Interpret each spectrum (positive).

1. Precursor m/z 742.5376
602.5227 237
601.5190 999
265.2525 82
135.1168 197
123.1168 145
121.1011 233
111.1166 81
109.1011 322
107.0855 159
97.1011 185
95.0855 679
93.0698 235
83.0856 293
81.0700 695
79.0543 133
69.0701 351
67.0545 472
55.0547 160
Level 3: PE 36:3 | C41H76NO8P | [M+H]+. Sum composition; the individual chains are not resolved. RT = 8.4 min.
Peaks:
  55.0547: C4H7+
  67.0545: C5H7+
  69.0701: C5H9+
  79.0543: C6H7+
  81.0700: C6H9+
  83.0856: C6H11+
  93.0698: C7H9+
  95.0855: C7H11+
  97.1011: C7H13+
  107.0855: C8H11+
  109.1011: C8H13+
  111.1166: C8H15+
  121.1011: C9H13+
  123.1168: C9H15+
  135.1168: C10H15+
  265.2525: C18H33O+
  601.5190: C39H69O4+

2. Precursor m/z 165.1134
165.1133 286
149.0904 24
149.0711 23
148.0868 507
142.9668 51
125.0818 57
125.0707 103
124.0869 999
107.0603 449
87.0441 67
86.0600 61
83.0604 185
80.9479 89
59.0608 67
Composition C8H13N4+; not identified further. RT = 8.4 min.
Peaks:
  59.0608: C2H7N2+
  83.0604: C4H7N2+
  107.0603: C6H7N2+
  124.0869: C6H10N3+
  125.0818: C5H9N4+
  148.0868: C8H10N3+
  165.1133: C8H13N4+ (precursor)

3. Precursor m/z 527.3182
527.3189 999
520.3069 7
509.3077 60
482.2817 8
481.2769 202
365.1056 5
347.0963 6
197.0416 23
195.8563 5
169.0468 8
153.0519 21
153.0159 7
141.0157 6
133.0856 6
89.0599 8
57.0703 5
Ion C26H48NaO9+, likely [M+Na]+ of C26H48O9; structure open. RT = 8.4 min.
Peaks:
  89.0599: C4H9O2+
  153.0519: C6H10NaO3+
  197.0416: C7H10NaO5+
  481.2769: C24H42NaO8+
  509.3077: C26H46NaO8+
  527.3189: C26H48NaO9+ (precursor)

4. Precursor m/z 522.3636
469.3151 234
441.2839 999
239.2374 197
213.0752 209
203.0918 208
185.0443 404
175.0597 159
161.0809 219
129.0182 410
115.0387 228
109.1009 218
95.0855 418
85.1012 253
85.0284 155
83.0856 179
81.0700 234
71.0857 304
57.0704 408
Ion C26H52NO9+, likely [M+NH4]+ of C26H48O9; structure open. RT = 8.4 min.
Peaks:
  57.0704: C4H9+
  71.0857: C5H11+
  81.0700: C6H9+
  83.0856: C6H11+
  85.0284: C4H5O2+
  85.1012: C6H13+
  95.0855: C7H11+
  109.1009: C8H13+
  115.0387: C5H7O3+
  129.0182: C5H5O4+
  161.0809: C7H13O4+
  175.0597: C7H11O5+
  185.0443: C8H9O5+
  203.0918: C9H15O5+
  213.0752: C10H13O5+
  239.2374: C16H31O+
  441.2839: C24H41O7+
  469.3151: C26H45O7+

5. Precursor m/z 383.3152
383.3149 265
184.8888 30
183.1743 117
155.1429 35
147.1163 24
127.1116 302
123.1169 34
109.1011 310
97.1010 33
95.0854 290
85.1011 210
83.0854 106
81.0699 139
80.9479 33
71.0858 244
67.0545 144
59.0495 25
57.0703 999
Ion formula probably C23H43O4+. RT = 8.5 min.
Peaks:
  57.0703: C4H9+
  67.0545: C5H7+
  71.0858: C5H11+
  81.0699: C6H9+
  83.0854: C6H11+
  85.1011: C6H13+
  95.0854: C7H11+
  109.1011: C8H13+
  127.1116: C8H15O+
  183.1743: C12H23O+
  383.3149: C23H43O4+ (precursor)

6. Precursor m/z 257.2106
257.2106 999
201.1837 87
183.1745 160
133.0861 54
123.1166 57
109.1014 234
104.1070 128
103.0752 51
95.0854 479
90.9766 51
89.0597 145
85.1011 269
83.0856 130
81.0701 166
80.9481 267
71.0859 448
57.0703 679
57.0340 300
C15H30O4, seen as [M+H-H2O]+: MG 12:0. Belongs to monoacylglycerol. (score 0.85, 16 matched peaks). RT = 8.6 min.
Peaks:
  57.0340: C3H5O+
  57.0703: C4H9+
  71.0859: C5H11+
  81.0701: C6H9+
  83.0856: C6H11+
  85.1011: C6H13+
  95.0854: C7H11+
  103.0752: C5H11O2+
  109.1014: C8H13+
  123.1166: C9H15+
  183.1745: C12H23O+
  257.2106: C15H29O3+ (precursor)

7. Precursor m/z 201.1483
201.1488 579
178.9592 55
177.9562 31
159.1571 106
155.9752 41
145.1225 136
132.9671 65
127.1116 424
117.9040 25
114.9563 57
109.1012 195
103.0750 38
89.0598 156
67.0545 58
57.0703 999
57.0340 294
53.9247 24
Composition C11H21O3+; not identified further. RT = 8.6 min.
Peaks:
  57.0340: C3H5O+
  57.0703: C4H9+
  67.0545: C5H7+
  109.1012: C8H13+
  127.1116: C8H15O+
  145.1225: C8H17O2+
  201.1488: C11H21O3+ (precursor)

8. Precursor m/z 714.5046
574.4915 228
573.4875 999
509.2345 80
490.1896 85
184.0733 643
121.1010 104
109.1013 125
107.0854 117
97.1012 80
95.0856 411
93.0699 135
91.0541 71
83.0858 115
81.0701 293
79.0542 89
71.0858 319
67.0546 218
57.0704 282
Composition C39H73NO8P+; not identified further. Class: Glycerophospholipids. RT = 8.6 min.
Peaks:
  57.0704: C4H9+
  67.0546: C5H7+
  71.0858: C5H11+
  79.0542: C6H7+
  81.0701: C6H9+
  83.0858: C6H11+
  91.0541: C7H7+
  93.0699: C7H9+
  95.0856: C7H11+
  97.1012: C7H13+
  107.0854: C8H11+
  109.1013: C8H13+
  121.1010: C9H13+
  184.0733: C5H15NO4P+
  573.4875: C37H65O4+

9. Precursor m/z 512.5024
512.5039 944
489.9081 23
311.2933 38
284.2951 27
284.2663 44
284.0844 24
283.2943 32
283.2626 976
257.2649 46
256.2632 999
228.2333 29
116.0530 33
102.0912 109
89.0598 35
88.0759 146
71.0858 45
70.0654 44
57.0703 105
Composition C32H66NO3+; not identified further. RT = 8.7 min.
Peaks:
  57.0703: C4H9+
  70.0654: C4H8N+
  71.0858: C5H11+
  88.0759: C4H10NO+
  102.0912: C5H12NO+
  256.2632: C16H34NO+
  283.2626: C18H35O2+
  512.5039: C32H66NO3+ (precursor)

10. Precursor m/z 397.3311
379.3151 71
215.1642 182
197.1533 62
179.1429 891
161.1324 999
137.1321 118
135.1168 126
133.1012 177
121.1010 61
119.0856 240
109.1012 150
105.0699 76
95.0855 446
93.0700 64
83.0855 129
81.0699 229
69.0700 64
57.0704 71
Composition C24H45O4+; not identified further. RT = 8.7 min.
Peaks:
  57.0704: C4H9+
  69.0700: C5H9+
  81.0699: C6H9+
  83.0855: C6H11+
  93.0700: C7H9+
  95.0855: C7H11+
  105.0699: C8H9+
  109.1012: C8H13+
  119.0856: C9H11+
  121.1010: C9H13+
  133.1012: C10H13+
  135.1168: C10H15+
  137.1321: C10H17+
  161.1324: C12H17+
  179.1429: C12H19O+
  197.1533: C12H21O2+
  215.1642: C12H23O3+

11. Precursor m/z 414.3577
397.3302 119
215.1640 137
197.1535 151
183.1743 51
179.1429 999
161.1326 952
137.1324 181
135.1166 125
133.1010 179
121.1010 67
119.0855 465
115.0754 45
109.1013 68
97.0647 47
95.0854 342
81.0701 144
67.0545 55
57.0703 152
Composition C24H48NO4+; not identified further. RT = 8.7 min.
Peaks:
  57.0703: C4H9+
  67.0545: C5H7+
  81.0701: C6H9+
  95.0854: C7H11+
  97.0647: C6H9O+
  109.1013: C8H13+
  115.0754: C6H11O2+
  119.0855: C9H11+
  121.1010: C9H13+
  133.1010: C10H13+
  135.1166: C10H15+
  137.1324: C10H17+
  161.1326: C12H17+
  179.1429: C12H19O+
  183.1743: C12H23O+
  197.1535: C12H21O2+
  215.1640: C12H23O3+
  397.3302: C24H45O4+

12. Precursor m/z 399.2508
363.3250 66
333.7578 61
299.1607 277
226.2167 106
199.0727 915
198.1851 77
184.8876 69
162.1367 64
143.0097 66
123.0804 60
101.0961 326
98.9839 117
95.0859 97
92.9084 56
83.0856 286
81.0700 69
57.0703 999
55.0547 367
Composition C18H40O7P+; not identified further. Class: Organic phosphoric acids and derivatives. RT = 8.7 min.
Peaks:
  55.0547: C4H7+
  57.0703: C4H9+
  81.0700: C6H9+
  83.0856: C6H11+
  95.0859: C7H11+
  98.9839: H4O4P+
  101.0961: C6H13O+
  123.0804: C8H11O+
  143.0097: C2H8O5P+
  199.0727: C6H16O5P+
  299.1607: C12H28O6P+

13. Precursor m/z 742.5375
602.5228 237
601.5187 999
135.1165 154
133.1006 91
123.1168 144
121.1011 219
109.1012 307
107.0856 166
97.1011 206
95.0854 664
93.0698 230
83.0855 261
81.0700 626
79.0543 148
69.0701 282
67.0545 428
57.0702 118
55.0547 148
Fragments are those of a phosphatidylethanolamine. Mass fits PE 36:3, C41H76NO8P, as [M+H]+. Only the total of carbons and double bonds is known. RT = 8.7 min.
Peaks:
  55.0547: C4H7+
  57.0702: C4H9+
  67.0545: C5H7+
  69.0701: C5H9+
  79.0543: C6H7+
  81.0700: C6H9+
  83.0855: C6H11+
  93.0698: C7H9+
  95.0854: C7H11+
  97.1011: C7H13+
  107.0856: C8H11+
  109.1012: C8H13+
  121.1011: C9H13+
  123.1168: C9H15+
  133.1006: C10H13+
  135.1165: C10H15+
  601.5187: C39H69O4+

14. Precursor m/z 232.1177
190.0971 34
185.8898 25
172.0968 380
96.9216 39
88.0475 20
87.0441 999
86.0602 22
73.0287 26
Ion C10H18NO5+, likely [M+H]+ of C10H17NO5; structure open. Class: Carboxylic acids and derivatives. RT = 8.9 min.
Ranked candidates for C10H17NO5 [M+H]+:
  0.46 2-[acetyl(2-acetyloxyethyl)amino]ethyl acetate, CC(=O)OCCN(CCOC(C)=O)C(C)=O
  0.54 other
Peaks:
  87.0441: C4H7O2+
  172.0968: C8H14NO3+

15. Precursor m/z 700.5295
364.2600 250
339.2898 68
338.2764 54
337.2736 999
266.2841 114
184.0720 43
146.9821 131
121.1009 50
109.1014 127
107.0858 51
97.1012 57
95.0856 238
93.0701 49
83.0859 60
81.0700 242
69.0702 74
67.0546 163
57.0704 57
Composition C39H75NO7P+; not identified further. Class: Glycerophospholipids. RT = 8.9 min.
Peaks:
  57.0704: C4H9+
  67.0546: C5H7+
  69.0702: C5H9+
  81.0700: C6H9+
  83.0859: C6H11+
  93.0701: C7H9+
  95.0856: C7H11+
  97.1012: C7H13+
  107.0858: C8H11+
  109.1014: C8H13+
  121.1009: C9H13+
  266.2841: C18H36N+
  337.2736: C21H37O3+
  339.2898: C21H39O3+
  364.2600: C18H39NO4P+

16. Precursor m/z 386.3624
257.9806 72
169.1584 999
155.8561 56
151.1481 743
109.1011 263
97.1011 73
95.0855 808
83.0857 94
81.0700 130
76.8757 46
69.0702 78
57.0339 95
Ion C23H48NO3+, likely [M+NH4]+ of C23H44O3; structure open. RT = 9.0 min.
Peaks:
  57.0339: C3H5O+
  69.0702: C5H9+
  81.0700: C6H9+
  83.0857: C6H11+
  95.0855: C7H11+
  97.1011: C7H13+
  109.1011: C8H13+
  151.1481: C11H19+
  169.1584: C11H21O+

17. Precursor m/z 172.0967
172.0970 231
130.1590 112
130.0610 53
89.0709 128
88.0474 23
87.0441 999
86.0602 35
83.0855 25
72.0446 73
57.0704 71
Composition C8H14NO3+; not identified further. RT = 9.0 min.
Peaks:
  57.0704: C4H9+
  72.0446: C3H6NO+
  87.0441: C4H7O2+
  172.0970: C8H14NO3+ (precursor)

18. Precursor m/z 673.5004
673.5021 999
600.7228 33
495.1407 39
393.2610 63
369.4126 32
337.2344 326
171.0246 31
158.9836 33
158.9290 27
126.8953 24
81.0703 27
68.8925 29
Unknown. RT = 9.1 min

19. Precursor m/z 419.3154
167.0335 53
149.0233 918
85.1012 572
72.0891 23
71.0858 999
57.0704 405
Formula only (level 4): C26H42O4, [M+H]+. RT = 9.1 min.
Peaks:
  57.0704: C4H9+
  71.0858: C5H11+
  85.1012: C6H13+
  149.0233: C8H5O3+
  167.0335: C8H7O4+

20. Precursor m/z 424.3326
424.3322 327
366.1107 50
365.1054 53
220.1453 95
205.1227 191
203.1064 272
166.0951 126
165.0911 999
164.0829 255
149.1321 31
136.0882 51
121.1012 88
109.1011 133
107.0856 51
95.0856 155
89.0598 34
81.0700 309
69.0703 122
Precursor ion composition C29H44O2+; no structure assigned. RT = 9.2 min.
Peaks:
  69.0703: C5H9+
  81.0700: C6H9+
  95.0856: C7H11+
  107.0856: C8H11+
  109.1011: C8H13+
  121.1012: C9H13+
  164.0829: C10H12O2+•
  165.0911: C10H13O2+
  203.1064: C13H15O2+
  205.1227: C13H17O2+
  424.3322: C29H44O2+ (precursor)

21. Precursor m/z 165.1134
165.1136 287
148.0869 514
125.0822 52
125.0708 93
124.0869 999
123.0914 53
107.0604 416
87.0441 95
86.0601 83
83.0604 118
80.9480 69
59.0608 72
Composition C8H13N4+; not identified further. RT = 9.2 min.
Peaks:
  59.0608: C2H7N2+
  83.0604: C4H7N2+
  107.0604: C6H7N2+
  123.0914: C7H11N2+
  124.0869: C6H10N3+
  125.0822: C5H9N4+
  148.0869: C8H10N3+
  165.1136: C8H13N4+ (precursor)

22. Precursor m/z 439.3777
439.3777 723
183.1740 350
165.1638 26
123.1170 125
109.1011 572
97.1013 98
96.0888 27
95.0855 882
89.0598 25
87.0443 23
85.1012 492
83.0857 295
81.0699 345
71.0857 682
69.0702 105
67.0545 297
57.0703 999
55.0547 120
Composition C27H51O4+; not identified further. Class: Glycerolipids. RT = 9.3 min.
Peaks:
  55.0547: C4H7+
  57.0703: C4H9+
  67.0545: C5H7+
  69.0702: C5H9+
  71.0857: C5H11+
  81.0699: C6H9+
  83.0857: C6H11+
  85.1012: C6H13+
  95.0855: C7H11+
  97.1013: C7H13+
  109.1011: C8H13+
  123.1170: C9H15+
  183.1740: C12H23O+
  439.3777: C27H51O4+ (precursor)

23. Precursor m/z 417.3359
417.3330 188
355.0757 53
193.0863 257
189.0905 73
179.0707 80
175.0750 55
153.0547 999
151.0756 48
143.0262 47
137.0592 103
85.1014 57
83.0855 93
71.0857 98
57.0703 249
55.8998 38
Composition C27H45O3+; not identified further. RT = 9.4 min.
Peaks:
  57.0703: C4H9+
  71.0857: C5H11+
  83.0855: C6H11+
  85.1014: C6H13+
  137.0592: C8H9O2+
  151.0756: C9H11O2+
  153.0547: C8H9O3+
  175.0750: C11H11O2+
  179.0707: C10H11O3+
  189.0905: C12H13O2+
  193.0863: C11H13O3+
  417.3330: C27H45O3+ (precursor)

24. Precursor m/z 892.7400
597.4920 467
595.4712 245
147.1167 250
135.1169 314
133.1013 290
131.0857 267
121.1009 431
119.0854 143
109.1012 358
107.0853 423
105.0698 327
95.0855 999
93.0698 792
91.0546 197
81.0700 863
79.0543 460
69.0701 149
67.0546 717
Level 3: TG 54:8 | C57H94O6 | [M+NH4]+. RT = 9.4 min.
Peaks:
  67.0546: C5H7+
  69.0701: C5H9+
  79.0543: C6H7+
  81.0700: C6H9+
  91.0546: C7H7+
  93.0698: C7H9+
  95.0855: C7H11+
  105.0698: C8H9+
  107.0853: C8H11+
  109.1012: C8H13+
  119.0854: C9H11+
  121.1009: C9H13+
  131.0857: C10H11+
  133.1013: C10H13+
  135.1169: C10H15+
  147.1167: C11H15+
  595.4712: C39H63O4+

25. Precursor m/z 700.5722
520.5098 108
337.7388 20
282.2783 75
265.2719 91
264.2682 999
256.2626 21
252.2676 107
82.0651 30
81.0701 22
Fragments are those of a hexosylceramide. Mass fits HexCer 18:1;O2/16:0, C40H77NO8, as [M+H]+. RT = 9.5 min.
Peaks:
  252.2676: C17H34N+
  264.2682: C18H34N+
  282.2783: C18H36NO+
  520.5098: C34H66NO2+

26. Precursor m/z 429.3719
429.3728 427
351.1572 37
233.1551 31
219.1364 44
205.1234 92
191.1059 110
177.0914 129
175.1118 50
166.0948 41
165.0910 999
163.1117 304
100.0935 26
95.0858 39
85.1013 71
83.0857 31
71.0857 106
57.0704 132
Composition C29H49O2+; not identified further. Class: Prenol lipids. RT = 9.5 min.
Peaks:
  57.0704: C4H9+
  71.0857: C5H11+
  85.1013: C6H13+
  163.1117: C11H15O+
  165.0910: C10H13O2+
  175.1118: C12H15O+
  177.0914: C11H13O2+
  191.1059: C12H15O2+
  429.3728: C29H49O2+ (precursor)

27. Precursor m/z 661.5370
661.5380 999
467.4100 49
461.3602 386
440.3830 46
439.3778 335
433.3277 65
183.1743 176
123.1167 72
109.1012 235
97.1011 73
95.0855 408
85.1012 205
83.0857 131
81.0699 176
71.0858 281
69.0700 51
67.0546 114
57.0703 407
Ion formula probably C39H74NaO6+. RT = 9.6 min.
Peaks:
  57.0703: C4H9+
  67.0546: C5H7+
  69.0700: C5H9+
  71.0858: C5H11+
  81.0699: C6H9+
  83.0857: C6H11+
  85.1012: C6H13+
  95.0855: C7H11+
  97.1011: C7H13+
  109.1012: C8H13+
  123.1167: C9H15+
  183.1743: C12H23O+
  433.3277: C25H46NaO4+
  461.3602: C27H50NaO4+
  467.4100: C29H55O4+
  661.5380: C39H74NaO6+ (precursor)

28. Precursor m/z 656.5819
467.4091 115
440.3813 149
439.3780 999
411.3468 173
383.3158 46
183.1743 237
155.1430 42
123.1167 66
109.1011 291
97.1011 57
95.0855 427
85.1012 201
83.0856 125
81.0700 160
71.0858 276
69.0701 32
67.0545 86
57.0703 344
[M+NH4]+ of TG 36:0, C39H74O6 (rule-based lipid annotation). Sum composition; the individual chains are not resolved. RT = 9.6 min.
Peaks:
  57.0703: C4H9+
  67.0545: C5H7+
  71.0858: C5H11+
  81.0700: C6H9+
  83.0856: C6H11+
  85.1012: C6H13+
  95.0855: C7H11+
  97.1011: C7H13+
  109.1011: C8H13+
  123.1167: C9H15+
  155.1430: C10H19O+
  183.1743: C12H23O+
  383.3158: C23H43O4+
  411.3468: C25H47O4+
  439.3780: C27H51O4+
  467.4091: C29H55O4+

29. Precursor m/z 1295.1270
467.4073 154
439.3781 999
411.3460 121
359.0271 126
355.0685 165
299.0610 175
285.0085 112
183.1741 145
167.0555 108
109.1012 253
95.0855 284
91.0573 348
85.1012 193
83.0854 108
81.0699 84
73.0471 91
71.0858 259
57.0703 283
Ion formula probably C78H152NO12+. RT = 9.6 min.
Peaks:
  57.0703: C4H9+
  71.0858: C5H11+
  81.0699: C6H9+
  83.0854: C6H11+
  85.1012: C6H13+
  95.0855: C7H11+
  109.1012: C8H13+
  167.0555: C5H11O6+
  183.1741: C12H23O+
  285.0085: C7H9O12+
  299.0610: C9H15O11+
  411.3460: C25H47O4+
  439.3781: C27H51O4+
  467.4073: C29H55O4+

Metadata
Species named by the depositors: Homo sapiens
Acquired on: Q Exactive
Preparation in this study: Thermo Q Exactive, C18 reversed-phase UHPLC, positive polarity data-dependent LC-MS/MS.
Method: C18 RP-UHPLC, positive mode, Q Exactive
Product: Abbot Pro Advance
Material: baby formula
Title: FOOD Project - Baby Formula
Keywords: metabolomics, gnps, food, baby formula
